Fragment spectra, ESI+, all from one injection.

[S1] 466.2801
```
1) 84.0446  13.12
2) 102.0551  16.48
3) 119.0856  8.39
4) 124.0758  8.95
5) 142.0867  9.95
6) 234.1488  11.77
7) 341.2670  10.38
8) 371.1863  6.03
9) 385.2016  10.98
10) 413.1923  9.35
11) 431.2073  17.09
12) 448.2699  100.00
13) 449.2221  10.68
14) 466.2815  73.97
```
The ion is C25H40NO7+. Elutes at 7.6 min.
Peaks:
- 84.0446 C4H6NO+
- 102.0551 C4H8NO2+
- 119.0856 C9H11+
- 124.0758 C7H10NO+
- 142.0867 C7H12NO2+
- 234.1488 C14H20NO2+
- 371.1863 C22H27O5+ (loss of C3H13NO2)
- 385.2016 C23H29O5+ (loss of C2H11NO2)
- 448.2699 C25H38NO6+ (loss of H2O)
- 466.2815 C25H40NO7+ (precursor)

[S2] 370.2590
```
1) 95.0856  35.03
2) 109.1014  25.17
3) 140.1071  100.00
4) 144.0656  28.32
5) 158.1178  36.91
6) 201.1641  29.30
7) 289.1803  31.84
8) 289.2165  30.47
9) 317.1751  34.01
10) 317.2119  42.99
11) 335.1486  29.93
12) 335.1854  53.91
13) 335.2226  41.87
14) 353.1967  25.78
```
The ion is C20H36NO5+. Elutes at 7.7 min.
Peaks:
- 95.0856 C7H11+
- 109.1014 C8H13+
- 158.1178 C8H16NO2+
- 201.1641 C15H21+
- 289.1803 C18H25O3+ (loss of C2H11NO2)
- 289.2165 C19H29O2+ (loss of CH7NO3)
- 317.2119 C20H29O3+ (loss of 2 H2O + NH3)
- 335.2226 C20H31O4+ (loss of H2O + NH3)

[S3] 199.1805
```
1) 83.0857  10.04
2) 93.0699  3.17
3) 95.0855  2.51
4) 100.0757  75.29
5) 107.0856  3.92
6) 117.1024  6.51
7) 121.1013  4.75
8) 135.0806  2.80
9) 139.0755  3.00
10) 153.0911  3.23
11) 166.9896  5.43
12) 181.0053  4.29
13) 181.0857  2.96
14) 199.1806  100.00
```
C11H23N2O+; most likely C11H22N2O as [M+H]+. No structure assigned. Elutes at 7.7 min.
Peaks:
- 83.0857 C6H11+
- 93.0699 C7H9+
- 100.0757 C5H10NO+ (loss of C6H13N)
- 107.0856 C8H11+ (loss of C3H12N2O)
- 117.1024 C5H13N2O+ (loss of C6H10)
- 121.1013 C9H13+ (loss of C2H10N2O)
- 199.1806 C11H23N2O+ (precursor)

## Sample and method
Source given for the study: environmental samples
Acquired on: Q Exactive
Study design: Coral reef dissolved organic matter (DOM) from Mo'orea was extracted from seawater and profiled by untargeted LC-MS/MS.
Method: Q Exactive LC-MS/MS, PPL extract
Material: seawater DOM (PPL extract)
Setting: coral reef, Mo'orea
Dataset: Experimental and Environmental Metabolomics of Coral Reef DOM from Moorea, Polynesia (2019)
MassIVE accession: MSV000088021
